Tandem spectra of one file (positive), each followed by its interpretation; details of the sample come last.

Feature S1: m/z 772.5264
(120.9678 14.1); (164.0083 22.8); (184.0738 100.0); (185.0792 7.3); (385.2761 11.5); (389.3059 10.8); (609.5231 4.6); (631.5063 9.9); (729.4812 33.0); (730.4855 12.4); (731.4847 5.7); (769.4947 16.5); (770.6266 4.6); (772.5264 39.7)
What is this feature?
Ion formula C43H76NNaO7P+; adduct and structure open. Class: Glycerophospholipids. This ion alone may not settle the call. Eluted at 9.5 min.
Peak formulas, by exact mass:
m/z 164.0083 C2H8NNaO4P+
m/z 385.2761 C25H37O3+
m/z 389.3059 C25H41O3+
m/z 772.5264 C43H76NNaO7P+ precursor

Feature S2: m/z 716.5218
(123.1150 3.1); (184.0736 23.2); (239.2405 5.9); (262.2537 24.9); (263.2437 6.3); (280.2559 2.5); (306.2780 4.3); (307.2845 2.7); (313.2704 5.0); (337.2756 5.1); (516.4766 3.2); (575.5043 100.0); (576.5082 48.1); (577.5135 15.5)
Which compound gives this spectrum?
Ion formula C39H75NO8P+; adduct and structure open. Class: Glycerophospholipids. Eluted at 9.8 min.
Peak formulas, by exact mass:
m/z 262.2537 C18H32N+
m/z 337.2756 C21H37O3+
m/z 575.5043 C37H67O4+ loss of C2H8NO4P

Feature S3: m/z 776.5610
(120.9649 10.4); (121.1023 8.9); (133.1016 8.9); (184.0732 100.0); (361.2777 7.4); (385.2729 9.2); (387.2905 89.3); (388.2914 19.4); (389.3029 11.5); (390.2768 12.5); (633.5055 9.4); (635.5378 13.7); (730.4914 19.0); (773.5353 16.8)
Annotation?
Ion formula C45H79NO7P+; adduct and structure open. Class: Glycerophospholipids. Eluted at 9.8 min.
Peak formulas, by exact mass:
m/z 121.1023 C9H13+
m/z 133.1016 C10H13+
m/z 385.2729 C18H42O6P+
m/z 387.2905 C25H39O3+
m/z 390.2768 C20H41NO4P+

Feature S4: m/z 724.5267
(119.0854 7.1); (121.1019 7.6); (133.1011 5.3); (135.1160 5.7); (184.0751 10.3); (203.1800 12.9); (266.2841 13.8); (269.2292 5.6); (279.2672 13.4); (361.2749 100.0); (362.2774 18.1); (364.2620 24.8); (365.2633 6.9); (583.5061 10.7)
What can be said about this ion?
Ion formula C41H75NO7P+; adduct and structure open. Class: Glycerophospholipids. Eluted at 9.9 min.
Peak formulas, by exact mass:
m/z 119.0854 C9H11+
m/z 121.1019 C9H13+
m/z 133.1011 C10H13+
m/z 203.1800 C15H23+
m/z 266.2841 C18H36N+
m/z 361.2749 C23H37O3+
m/z 364.2620 C18H39NO4P+

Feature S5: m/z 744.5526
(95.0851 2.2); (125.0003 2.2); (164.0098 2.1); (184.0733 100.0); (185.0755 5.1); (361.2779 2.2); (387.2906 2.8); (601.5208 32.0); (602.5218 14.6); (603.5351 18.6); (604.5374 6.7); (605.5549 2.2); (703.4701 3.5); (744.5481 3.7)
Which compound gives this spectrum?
Ion formula C41H79NO8P+; adduct and structure open. Class: Glycerophospholipids. Eluted at 9.9 min.
Peak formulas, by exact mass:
m/z 601.5208 C39H69O4+ loss of C2H10NO4P
m/z 603.5351 C39H71O4+ loss of C2H8NO4P
m/z 744.5481 C41H79NO8P+ precursor

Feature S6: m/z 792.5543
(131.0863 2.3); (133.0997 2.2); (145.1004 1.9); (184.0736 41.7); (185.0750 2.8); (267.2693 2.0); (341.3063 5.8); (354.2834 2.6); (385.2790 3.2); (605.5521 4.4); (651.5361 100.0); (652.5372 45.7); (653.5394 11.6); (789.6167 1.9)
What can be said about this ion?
Ion formula C45H79NO8P+; adduct and structure open. Class: Glycerophospholipids. Eluted at 10.0 min.
Peak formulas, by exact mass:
m/z 341.3063 C21H41O3+
m/z 605.5521 C39H73O4+ loss of C6H6NO4P
m/z 651.5361 C43H71O4+ loss of C2H8NO4P

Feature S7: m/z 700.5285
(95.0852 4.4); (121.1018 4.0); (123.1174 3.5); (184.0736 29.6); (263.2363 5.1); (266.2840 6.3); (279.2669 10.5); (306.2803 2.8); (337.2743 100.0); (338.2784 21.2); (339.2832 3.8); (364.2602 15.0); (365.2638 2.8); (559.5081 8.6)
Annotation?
Ion formula C39H75NO7P+; adduct and structure open. Class: Glycerophospholipids. Eluted at 10.0 min.
Peak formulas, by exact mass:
m/z 95.0852 C7H11+
m/z 337.2743 C21H37O3+

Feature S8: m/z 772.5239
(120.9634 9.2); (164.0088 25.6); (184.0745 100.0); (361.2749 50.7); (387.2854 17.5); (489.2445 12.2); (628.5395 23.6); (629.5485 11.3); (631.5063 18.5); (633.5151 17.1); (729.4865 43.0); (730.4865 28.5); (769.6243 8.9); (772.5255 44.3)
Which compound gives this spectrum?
Ion formula C43H76NNaO7P+; adduct and structure open. Class: Glycerophospholipids. This ion alone may not settle the call. Eluted at 10.0 min.
Peak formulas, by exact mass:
m/z 164.0088 C2H8NNaO4P+
m/z 361.2749 C23H37O3+
m/z 629.5485 C39H74NaO4+ loss of C4H2NO3P
m/z 729.4865 C41H71NaO7P+ loss of C2H5N
m/z 772.5255 C43H76NNaO7P+ precursor

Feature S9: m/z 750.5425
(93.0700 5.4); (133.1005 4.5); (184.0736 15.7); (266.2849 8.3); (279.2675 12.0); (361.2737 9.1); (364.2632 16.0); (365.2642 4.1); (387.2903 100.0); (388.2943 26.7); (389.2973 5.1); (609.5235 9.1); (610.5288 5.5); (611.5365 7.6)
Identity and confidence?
Ion formula C43H77NO7P+; adduct and structure open. Class: Glycerophospholipids. Eluted at 10.1 min.
Peak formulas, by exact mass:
m/z 93.0700 C7H9+
m/z 266.2849 C18H36N+
m/z 361.2737 C23H37O3+
m/z 364.2632 C18H39NO4P+
m/z 387.2903 C25H39O3+

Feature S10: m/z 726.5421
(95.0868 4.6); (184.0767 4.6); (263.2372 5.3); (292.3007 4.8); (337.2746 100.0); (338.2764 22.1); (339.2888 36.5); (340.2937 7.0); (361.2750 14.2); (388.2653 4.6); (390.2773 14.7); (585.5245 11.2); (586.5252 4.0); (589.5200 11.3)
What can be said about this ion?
Likely formula C41H76NO7P ([M+H]+, ion C41H77NO7P+). Class: Glycerophospholipids. Eluted at 10.2 min.
Peak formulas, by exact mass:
m/z 95.0868 C7H11+
m/z 263.2372 C18H31O+
m/z 292.3007 C20H38N+
m/z 337.2746 C21H37O3+
m/z 361.2750 C23H37O3+
m/z 388.2653 C27H34NO+
m/z 390.2773 C20H41NO4P+
m/z 585.5245 C39H69O3+ loss of C2H8NO4P
m/z 589.5200 C38H69O4+ loss of C3H8NO3P

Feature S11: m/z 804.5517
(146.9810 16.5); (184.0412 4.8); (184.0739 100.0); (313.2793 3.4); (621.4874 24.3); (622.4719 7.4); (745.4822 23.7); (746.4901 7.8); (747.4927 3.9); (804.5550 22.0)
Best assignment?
[M+H]+ of PC 38:7, C46H78NO8P. Eluted at 13.0 min.
Peak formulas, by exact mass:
m/z 745.4822 C43H70O8P+ loss of C3H9N
m/z 804.5550 C46H79NO8P+ precursor

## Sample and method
Source given for the study: food metagenome
Acquired on: maXis
Preparation in this study: Ethanol extraction; C18 reversed-phase UHPLC; Bruker maXis Impact QTOF, positive polarity, LC-MS and LC-MS/MS.
Setting: New York food
Material: food
Extract: ethanol
Method: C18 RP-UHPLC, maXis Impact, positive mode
Dataset: UrbanizationGradient Foods
MassIVE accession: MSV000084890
